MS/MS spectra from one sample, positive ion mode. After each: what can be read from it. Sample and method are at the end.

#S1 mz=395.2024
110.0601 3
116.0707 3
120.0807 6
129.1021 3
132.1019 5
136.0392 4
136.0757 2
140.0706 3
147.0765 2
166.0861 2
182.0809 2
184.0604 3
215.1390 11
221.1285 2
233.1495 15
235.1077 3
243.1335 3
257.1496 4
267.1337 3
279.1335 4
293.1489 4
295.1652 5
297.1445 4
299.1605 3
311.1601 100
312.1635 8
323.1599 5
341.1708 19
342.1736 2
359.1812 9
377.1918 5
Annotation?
C16H31N2O9+; most likely C16H30N2O9 as [M+H]+. No structure assigned. Estimated probability 0.85. It comes off at 36 s.
Peak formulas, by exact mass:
- 120.0807 = C8H10N+
- 132.1019 = C6H14NO2+
- 136.0392 = C7H6NO2+
- 215.1390 = C10H19N2O3+
- 233.1495 = C10H21N2O4+
- 279.1335 = C14H19N2O4+
- 295.1652 = C15H23N2O4+
- 297.1445 = C14H21N2O5+ loss of C2H10O4
- 311.1601 = C15H23N2O5+ loss of CH8O4
- 323.1599 = C16H23N2O5+ loss of H8O4
- 341.1708 = C16H25N2O6+ loss of 3 H2O
- 359.1812 = C16H27N2O7+ loss of 2 H2O
- 377.1918 = C16H29N2O8+ loss of H2O

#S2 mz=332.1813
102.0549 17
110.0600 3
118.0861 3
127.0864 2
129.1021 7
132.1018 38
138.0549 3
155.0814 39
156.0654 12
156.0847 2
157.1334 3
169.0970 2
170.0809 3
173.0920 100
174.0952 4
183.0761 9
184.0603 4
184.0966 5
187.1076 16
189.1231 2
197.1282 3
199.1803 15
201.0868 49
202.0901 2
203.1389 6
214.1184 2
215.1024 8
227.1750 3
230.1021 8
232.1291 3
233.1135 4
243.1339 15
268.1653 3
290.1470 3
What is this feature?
C14H26N3O6+; most likely C14H25N3O6 as [M+H]+. No structure assigned. Estimated probability 1.00. It comes off at 70 s.
Peak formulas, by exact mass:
- 102.0549 = C4H8NO2+
- 129.1021 = C6H13N2O+
- 132.1018 = C6H14NO2+
- 155.0814 = C7H11N2O2+
- 156.0654 = C7H10NO3+
- 173.0920 = C7H13N2O3+
- 183.0761 = C8H11N2O3+
- 184.0603 = C8H10NO4+
- 184.0966 = C9H14NO3+
- 187.1076 = C8H15N2O3+
- 199.1803 = C11H23N2O+
- 201.0868 = C8H13N2O4+
- 203.1389 = C9H19N2O3+
- 215.1024 = C9H15N2O4+
- 230.1021 = C10H16NO5+
- 233.1135 = C9H17N2O5+ loss of C5H9NO
- 243.1339 = C11H19N2O4+ loss of C3H7NO2

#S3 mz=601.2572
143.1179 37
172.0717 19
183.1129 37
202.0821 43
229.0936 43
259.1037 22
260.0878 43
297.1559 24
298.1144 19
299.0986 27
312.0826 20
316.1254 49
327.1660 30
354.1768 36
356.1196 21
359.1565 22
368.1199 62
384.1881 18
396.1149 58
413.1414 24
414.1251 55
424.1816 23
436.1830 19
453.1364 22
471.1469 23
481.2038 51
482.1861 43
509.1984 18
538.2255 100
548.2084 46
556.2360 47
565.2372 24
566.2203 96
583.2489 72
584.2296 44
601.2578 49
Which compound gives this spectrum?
C23H37N8O11+; most likely C23H36N8O11 as [M+H]+. No structure assigned. Estimated probability 0.93. It comes off at 99 s.
Peak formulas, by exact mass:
- 143.1179 = C7H15N2O+
- 172.0717 = C6H10N3O3+
- 183.1129 = C9H15N2O2+
- 202.0821 = C7H12N3O4+
- 259.1037 = C9H15N4O5+
- 260.0878 = C9H14N3O6+
- 297.1559 = C13H21N4O4+
- 298.1144 = C11H16N5O5+
- 299.0986 = C11H15N4O6+
- 312.0826 = C12H14N3O7+
- 316.1254 = C11H18N5O6+
- 327.1660 = C14H23N4O5+
- 368.1199 = C14H18N5O7+
- 384.1881 = C16H26N5O6+
- 396.1149 = C15H18N5O8+
- 413.1414 = C15H21N6O8+
- 414.1251 = C15H20N5O9+
- 436.1830 = C19H26N5O7+
- 453.1364 = C17H21N6O9+
- 471.1469 = C17H23N6O10+
- 481.2038 = C20H29N6O8+
- 482.1861 = C18H26N8O8+•
- 509.1984 = C21H29N6O9+ loss of C2H8N2O2
- 538.2255 = C22H32N7O9+ loss of CH5NO2
- 548.2084 = C23H30N7O9+ loss of 2 H2O + NH3
- 556.2360 = C22H34N7O10+ loss of CH3NO
- 565.2372 = C23H33N8O9+ loss of 2 H2O
- 566.2203 = C23H32N7O10+ loss of H2O + NH3
- 584.2296 = C23H34N7O11+ loss of NH3
- 601.2578 = precursor

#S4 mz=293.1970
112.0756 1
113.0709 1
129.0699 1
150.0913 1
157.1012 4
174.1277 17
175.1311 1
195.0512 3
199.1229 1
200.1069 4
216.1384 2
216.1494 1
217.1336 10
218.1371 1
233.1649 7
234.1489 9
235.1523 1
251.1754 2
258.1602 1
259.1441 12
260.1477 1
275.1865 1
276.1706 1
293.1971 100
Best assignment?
Ion formula probably C15H25N4O2+. Estimated probability 0.70. It comes off at 118 s.
Peak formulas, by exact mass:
- 112.0756 = C6H10NO+
- 129.0699 = C10H9+
- 157.1012 = C12H13+
- 174.1277 = C12H16N+
- 199.1229 = C13H15N2+ loss of C2H10N2O2
- 200.1069 = C13H14NO+ loss of C2H11N3O
- 216.1384 = C14H18NO+ loss of CH7N3O
- 217.1336 = C13H17N2O+ loss of C2H8N2O
- 233.1649 = C14H21N2O+ loss of CH4N2O
- 234.1489 = C14H20NO2+ loss of CH5N3
- 251.1754 = C14H23N2O2+ loss of CH2N2
- 258.1602 = C15H20N3O+ loss of H2O + NH3
- 276.1706 = C15H22N3O2+ loss of NH3
- 293.1971 = precursor

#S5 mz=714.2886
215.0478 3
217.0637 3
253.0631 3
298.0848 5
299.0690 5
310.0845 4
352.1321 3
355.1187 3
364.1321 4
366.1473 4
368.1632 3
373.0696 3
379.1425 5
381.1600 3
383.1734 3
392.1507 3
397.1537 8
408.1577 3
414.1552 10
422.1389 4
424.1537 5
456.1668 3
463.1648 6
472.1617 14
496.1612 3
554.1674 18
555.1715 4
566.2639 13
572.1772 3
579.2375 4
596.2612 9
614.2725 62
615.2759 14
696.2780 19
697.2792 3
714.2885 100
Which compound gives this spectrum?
C33H41FN7O10+ fits the precursor and fragments; [M+H]+ of C33H40FN7O10. Structure not assigned. It comes off at 138 s.
Peak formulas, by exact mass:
- 215.0478 = C9H4FN6+
- 217.0637 = C9H6FN6+
- 253.0631 = C12H6FN6+
- 298.0848 = C13H9FN7O+
- 299.0690 = C13H8FN6O2+
- 310.0845 = C14H9FN7O+
- 352.1321 = C17H15FN7O+
- 366.1473 = C18H17FN7O+
- 368.1632 = C18H19FN7O+
- 383.1734 = C17H24FN4O5+
- 397.1537 = C25H21N2O3+
- 554.1674 = C26H25FN5O8+
- 572.1772 = C26H27FN5O9+
- 696.2780 = C33H39FN7O9+ loss of H2O
- 714.2885 = precursor

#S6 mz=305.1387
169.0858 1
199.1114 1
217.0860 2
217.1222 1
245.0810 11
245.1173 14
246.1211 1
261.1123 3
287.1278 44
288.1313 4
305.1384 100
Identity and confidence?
C17H21O5+; most likely C17H20O5 as [M+H]+. No structure assigned. Estimated probability 0.93. It comes off at 222 s.
Peak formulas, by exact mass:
- 217.0860 = C13H13O3+ loss of C4H8O2
- 245.0810 = C14H13O4+ loss of C3H8O
- 245.1173 = C15H17O3+ loss of C2H4O2
- 261.1123 = C15H17O4+ loss of C2H4O
- 287.1278 = C17H19O4+ loss of H2O
- 305.1384 = precursor

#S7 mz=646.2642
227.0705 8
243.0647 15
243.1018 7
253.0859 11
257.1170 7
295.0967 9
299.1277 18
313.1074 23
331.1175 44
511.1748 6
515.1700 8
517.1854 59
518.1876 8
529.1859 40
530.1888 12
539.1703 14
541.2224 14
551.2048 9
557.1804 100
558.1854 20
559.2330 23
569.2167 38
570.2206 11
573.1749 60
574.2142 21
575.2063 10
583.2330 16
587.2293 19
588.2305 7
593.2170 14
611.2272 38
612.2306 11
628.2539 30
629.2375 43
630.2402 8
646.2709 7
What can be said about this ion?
Ion formula probably C36H40NO10+. Estimated probability 0.62. It comes off at 310 s.
Peak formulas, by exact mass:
- 227.0705 = C14H11O3+
- 243.0647 = C14H11O4+
- 243.1018 = C15H15O3+
- 253.0859 = C16H13O3+
- 257.1170 = C16H17O3+
- 295.0967 = C18H15O4+
- 299.1277 = C18H19O4+
- 313.1074 = C18H17O5+
- 331.1175 = C18H19O6+
- 511.1748 = C31H27O7+
- 515.1700 = C30H27O8+
- 517.1854 = C30H29O8+
- 529.1859 = C31H29O8+
- 541.2224 = C33H33O7+
- 551.2048 = C34H31O7+ loss of C2H9NO3
- 557.1804 = C32H29O9+ loss of C4H11NO
- 559.2330 = C33H35O8+ loss of C3H5NO2
- 569.2167 = C34H33O8+ loss of C2H7NO2
- 573.1749 = C32H29O10+ loss of C4H11N
- 575.2063 = C36H31O7+ loss of H9NO3
- 583.2330 = C35H35O8+ loss of CH5NO2
- 593.2170 = C36H33O8+ loss of 2 H2O + NH3
- 611.2272 = C36H35O9+ loss of H2O + NH3
- 628.2539 = C36H38NO9+ loss of H2O
- 629.2375 = C36H37O10+ loss of NH3
- 646.2709 = precursor

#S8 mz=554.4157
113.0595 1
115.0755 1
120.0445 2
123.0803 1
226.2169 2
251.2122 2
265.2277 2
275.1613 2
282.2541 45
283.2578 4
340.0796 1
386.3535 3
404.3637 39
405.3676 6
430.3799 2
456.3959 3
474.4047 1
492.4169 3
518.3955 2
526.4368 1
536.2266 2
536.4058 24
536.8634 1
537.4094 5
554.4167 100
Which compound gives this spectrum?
Level 4: C30H55N3O6 | [M+H]+. It comes off at 322 s.
Peak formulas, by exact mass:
- 226.2169 = C14H28NO+
- 265.2277 = C16H29N2O+
- 282.2541 = C16H32N3O+
- 386.3535 = C25H44N3+
- 404.3637 = C25H46N3O+
- 430.3799 = C27H48N3O+
- 456.3959 = C29H50N3O+ loss of CH6O5
- 492.4169 = C29H54N3O3+ loss of CH2O3
- 518.3955 = C30H52N3O4+ loss of 2 H2O
- 536.4058 = C30H54N3O5+ loss of H2O
- 554.4167 = precursor

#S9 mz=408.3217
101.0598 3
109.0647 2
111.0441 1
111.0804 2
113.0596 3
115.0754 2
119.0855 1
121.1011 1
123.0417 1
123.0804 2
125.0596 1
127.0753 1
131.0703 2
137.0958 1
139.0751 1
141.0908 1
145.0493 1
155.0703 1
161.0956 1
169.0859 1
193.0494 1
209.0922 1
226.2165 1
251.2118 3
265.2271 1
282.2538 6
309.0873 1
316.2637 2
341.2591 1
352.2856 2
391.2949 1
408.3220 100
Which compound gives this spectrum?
Ion formula C23H42N3O3+; adduct and structure open. Estimated probability 0.95. It comes off at 336 s.
Peak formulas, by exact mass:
- 101.0598 = C5H9O2+
- 109.0647 = C7H9O+
- 111.0441 = C6H7O2+
- 111.0804 = C7H11O+
- 113.0596 = C6H9O2+
- 115.0754 = C6H11O2+
- 119.0855 = C9H11+
- 121.1011 = C9H13+
- 123.0804 = C8H11O+
- 125.0596 = C7H9O2+
- 127.0753 = C7H11O2+
- 131.0703 = C6H11O3+
- 137.0958 = C9H13O+
- 139.0751 = C8H11O2+
- 141.0908 = C8H13O2+
- 155.0703 = C8H11O3+
- 161.0956 = C11H13O+
- 169.0859 = C9H13O3+
- 209.0922 = C10H13N2O3+
- 226.2165 = C14H28NO+
- 251.2118 = C15H27N2O+
- 265.2271 = C16H29N2O+
- 282.2538 = C16H32N3O+
- 316.2637 = C21H34NO+ loss of C2H8N2O2
- 341.2591 = C22H33N2O+ loss of CH9NO2
- 391.2949 = C23H39N2O3+ loss of NH3
- 408.3220 = precursor
Possible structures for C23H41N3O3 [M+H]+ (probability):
- C=C(C1CCCCC1)C1CCC(C)(O)C2CC(O)C(O)(CCNC(=N)NC)C2C1 0.13
- CNC(=N)NCCC1(O)CCC2C1CC(C1(C3CCCCC3)CO1)CCC2(C)O (in silico) 0.03
- other 0.84

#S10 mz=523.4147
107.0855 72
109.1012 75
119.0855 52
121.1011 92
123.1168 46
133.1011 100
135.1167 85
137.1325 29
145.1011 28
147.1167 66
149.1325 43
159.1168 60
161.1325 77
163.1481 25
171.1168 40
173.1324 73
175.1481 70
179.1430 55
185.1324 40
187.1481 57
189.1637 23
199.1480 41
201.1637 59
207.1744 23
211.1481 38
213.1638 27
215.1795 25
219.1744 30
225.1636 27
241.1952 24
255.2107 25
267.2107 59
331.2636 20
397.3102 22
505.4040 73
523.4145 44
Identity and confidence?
Level 3: related to the [M+H]+ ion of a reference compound, CC(=CCCC(C)C1CCC2(C)C3=CCC4C(C)(C)C(=O)CCC4(C)C3CCC12C)C(=O)O, with +C5H8 (+68.0626 Da). Ion C35H55O3+, neutral C35H54O3. Treat the relationship as a lead only. It comes off at 493 s.
Peak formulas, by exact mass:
- 107.0855 = C8H11+
- 109.1012 = C8H13+
- 119.0855 = C9H11+
- 121.1011 = C9H13+
- 123.1168 = C9H15+
- 133.1011 = C10H13+
- 135.1167 = C10H15+
- 137.1325 = C10H17+
- 145.1011 = C11H13+
- 147.1167 = C11H15+
- 149.1325 = C11H17+
- 159.1168 = C12H15+
- 161.1325 = C12H17+
- 163.1481 = C12H19+
- 171.1168 = C13H15+
- 173.1324 = C13H17+
- 175.1481 = C13H19+
- 179.1430 = C12H19O+
- 187.1481 = C14H19+
- 189.1637 = C14H21+
- 199.1480 = C15H19+
- 201.1637 = C15H21+
- 207.1744 = C14H23O+
- 213.1638 = C16H21+
- 215.1795 = C16H23+
- 241.1952 = C18H25+
- 255.2107 = C19H27+
- 267.2107 = C20H27+
- 505.4040 = C35H53O2+ loss of H2O
- 523.4145 = precursor

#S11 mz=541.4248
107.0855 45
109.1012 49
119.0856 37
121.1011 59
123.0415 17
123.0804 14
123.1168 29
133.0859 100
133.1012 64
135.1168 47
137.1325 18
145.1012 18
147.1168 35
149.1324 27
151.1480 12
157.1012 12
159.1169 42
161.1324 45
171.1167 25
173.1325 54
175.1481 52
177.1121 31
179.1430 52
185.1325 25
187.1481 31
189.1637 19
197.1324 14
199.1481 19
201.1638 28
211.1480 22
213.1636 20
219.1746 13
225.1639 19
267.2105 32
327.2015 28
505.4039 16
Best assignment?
Ion formula probably C35H57O4+. Estimated probability 0.63. It comes off at 493 s.
Peak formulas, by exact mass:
- 107.0855 = C8H11+
- 109.1012 = C8H13+
- 119.0856 = C9H11+
- 121.1011 = C9H13+
- 123.0804 = C8H11O+
- 123.1168 = C9H15+
- 133.1012 = C10H13+
- 135.1168 = C10H15+
- 137.1325 = C10H17+
- 145.1012 = C11H13+
- 147.1168 = C11H15+
- 149.1324 = C11H17+
- 151.1480 = C11H19+
- 157.1012 = C12H13+
- 159.1169 = C12H15+
- 161.1324 = C12H17+
- 171.1167 = C13H15+
- 173.1325 = C13H17+
- 175.1481 = C13H19+
- 179.1430 = C12H19O+
- 185.1325 = C14H17+
- 187.1481 = C14H19+
- 189.1637 = C14H21+
- 197.1324 = C15H17+
- 199.1481 = C15H19+
- 201.1638 = C15H21+
- 211.1480 = C16H19+
- 213.1636 = C16H21+
- 219.1746 = C15H23O+
- 225.1639 = C17H21+
- 267.2105 = C20H27+
- 505.4039 = C35H53O2+ loss of 2 H2O

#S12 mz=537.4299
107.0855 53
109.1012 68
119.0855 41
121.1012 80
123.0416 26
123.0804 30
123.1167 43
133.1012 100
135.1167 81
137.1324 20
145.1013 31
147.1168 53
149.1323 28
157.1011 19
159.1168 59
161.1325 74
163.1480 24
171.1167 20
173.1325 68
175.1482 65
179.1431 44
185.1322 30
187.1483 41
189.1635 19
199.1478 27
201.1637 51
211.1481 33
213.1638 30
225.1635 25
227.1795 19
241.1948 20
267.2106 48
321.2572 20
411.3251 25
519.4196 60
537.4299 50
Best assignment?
C36H57O3+; most likely C36H56O3 as [M+H]+. No structure assigned. Estimated probability 0.81. It comes off at 501 s.
Peak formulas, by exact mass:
- 107.0855 = C8H11+
- 109.1012 = C8H13+
- 119.0855 = C9H11+
- 121.1012 = C9H13+
- 123.0804 = C8H11O+
- 123.1167 = C9H15+
- 133.1012 = C10H13+
- 135.1167 = C10H15+
- 137.1324 = C10H17+
- 145.1013 = C11H13+
- 147.1168 = C11H15+
- 149.1323 = C11H17+
- 157.1011 = C12H13+
- 159.1168 = C12H15+
- 161.1325 = C12H17+
- 163.1480 = C12H19+
- 171.1167 = C13H15+
- 173.1325 = C13H17+
- 175.1482 = C13H19+
- 179.1431 = C12H19O+
- 185.1322 = C14H17+
- 187.1483 = C14H19+
- 189.1635 = C14H21+
- 199.1478 = C15H19+
- 201.1637 = C15H21+
- 211.1481 = C16H19+
- 213.1638 = C16H21+
- 225.1635 = C17H21+
- 227.1795 = C17H23+
- 241.1948 = C18H25+
- 267.2106 = C20H27+
- 321.2572 = C24H33+
- 411.3251 = C28H43O2+
- 519.4196 = C36H55O2+ loss of H2O
- 537.4299 = precursor

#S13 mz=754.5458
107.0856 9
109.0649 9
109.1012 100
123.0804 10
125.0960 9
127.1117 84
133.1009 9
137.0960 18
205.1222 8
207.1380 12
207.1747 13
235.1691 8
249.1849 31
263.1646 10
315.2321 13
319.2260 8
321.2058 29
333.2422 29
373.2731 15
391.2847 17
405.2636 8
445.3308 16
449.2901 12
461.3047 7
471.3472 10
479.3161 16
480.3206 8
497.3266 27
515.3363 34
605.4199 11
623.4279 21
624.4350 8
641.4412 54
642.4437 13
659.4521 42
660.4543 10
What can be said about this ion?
C42H76NO10+; most likely C42H72O10 as [M+NH4]+. No structure assigned. Estimated probability 0.98. It comes off at 506 s.
Peak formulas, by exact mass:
- 107.0856 = C8H11+
- 109.0649 = C7H9O+
- 109.1012 = C8H13+
- 123.0804 = C8H11O+
- 125.0960 = C8H13O+
- 127.1117 = C8H15O+
- 133.1009 = C10H13+
- 137.0960 = C9H13O+
- 205.1222 = C13H17O2+
- 207.1380 = C13H19O2+
- 207.1747 = C14H23O+
- 235.1691 = C15H23O2+
- 249.1849 = C16H25O2+
- 263.1646 = C16H23O3+
- 315.2321 = C21H31O2+
- 319.2260 = C20H31O3+
- 321.2058 = C19H29O4+
- 333.2422 = C21H33O3+
- 373.2731 = C24H37O3+
- 391.2847 = C24H39O4+
- 405.2636 = C24H37O5+
- 445.3308 = C28H45O4+
- 449.2901 = C26H41O6+
- 641.4412 = C39H61O7+
- 659.4521 = C39H63O8+ loss of C3H13NO2

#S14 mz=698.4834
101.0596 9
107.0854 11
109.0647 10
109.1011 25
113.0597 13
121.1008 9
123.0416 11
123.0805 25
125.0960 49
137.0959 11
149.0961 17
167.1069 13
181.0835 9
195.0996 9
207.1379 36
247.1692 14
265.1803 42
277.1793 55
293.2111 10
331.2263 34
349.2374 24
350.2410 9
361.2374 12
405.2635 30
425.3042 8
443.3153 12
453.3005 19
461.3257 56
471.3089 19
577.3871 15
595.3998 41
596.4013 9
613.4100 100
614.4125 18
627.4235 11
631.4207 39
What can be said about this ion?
C38H68NO10+; most likely C38H64O10 as [M+NH4]+. No structure assigned. Estimated probability 0.97. It comes off at 507 s.
Peak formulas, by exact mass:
- 101.0596 = C5H9O2+
- 107.0854 = C8H11+
- 109.0647 = C7H9O+
- 109.1011 = C8H13+
- 113.0597 = C6H9O2+
- 121.1008 = C9H13+
- 123.0805 = C8H11O+
- 125.0960 = C8H13O+
- 137.0959 = C9H13O+
- 149.0961 = C10H13O+
- 167.1069 = C10H15O2+
- 207.1379 = C13H19O2+
- 247.1692 = C16H23O2+
- 265.1803 = C16H25O3+
- 277.1793 = C17H25O3+
- 293.2111 = C18H29O3+
- 331.2263 = C21H31O3+
- 349.2374 = C21H33O4+
- 361.2374 = C22H33O4+
- 405.2635 = C24H37O5+
- 461.3257 = C28H45O5+
- 595.3998 = C37H55O6+
- 613.4100 = C37H57O7+ loss of CH11NO3
- 631.4207 = C37H59O8+ loss of CH9NO2

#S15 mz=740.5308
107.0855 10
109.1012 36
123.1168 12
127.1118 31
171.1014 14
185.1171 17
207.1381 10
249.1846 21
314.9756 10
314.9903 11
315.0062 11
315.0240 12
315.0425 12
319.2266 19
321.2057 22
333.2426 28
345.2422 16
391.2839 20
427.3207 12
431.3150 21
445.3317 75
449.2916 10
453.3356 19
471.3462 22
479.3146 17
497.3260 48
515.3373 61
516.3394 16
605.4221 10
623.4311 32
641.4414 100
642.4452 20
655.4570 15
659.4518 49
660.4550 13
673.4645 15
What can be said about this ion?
C41H74NO10+; most likely C41H70O10 as [M+NH4]+. No structure assigned. Estimated probability 0.96. It comes off at 573 s.
Peak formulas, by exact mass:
- 107.0855 = C8H11+
- 109.1012 = C8H13+
- 123.1168 = C9H15+
- 127.1118 = C8H15O+
- 171.1014 = C9H15O3+
- 185.1171 = C10H17O3+
- 207.1381 = C13H19O2+
- 249.1846 = C16H25O2+
- 319.2266 = C20H31O3+
- 321.2057 = C19H29O4+
- 333.2426 = C21H33O3+
- 345.2422 = C22H33O3+
- 391.2839 = C24H39O4+
- 431.3150 = C27H43O4+
- 445.3317 = C28H45O4+
- 623.4311 = C39H59O6+
- 641.4414 = C39H61O7+ loss of C2H13NO3
- 655.4570 = C40H63O7+ loss of CH11NO3
- 659.4518 = C39H63O8+ loss of C2H11NO2

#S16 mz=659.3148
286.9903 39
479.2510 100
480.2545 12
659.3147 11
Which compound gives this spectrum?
Formula only (level 4): ion C23H49F2N4O15+; adduct uncertain. It comes off at 647 s.

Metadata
Mass spectrometer: Q Exactive
Run type: pooled QC
Method: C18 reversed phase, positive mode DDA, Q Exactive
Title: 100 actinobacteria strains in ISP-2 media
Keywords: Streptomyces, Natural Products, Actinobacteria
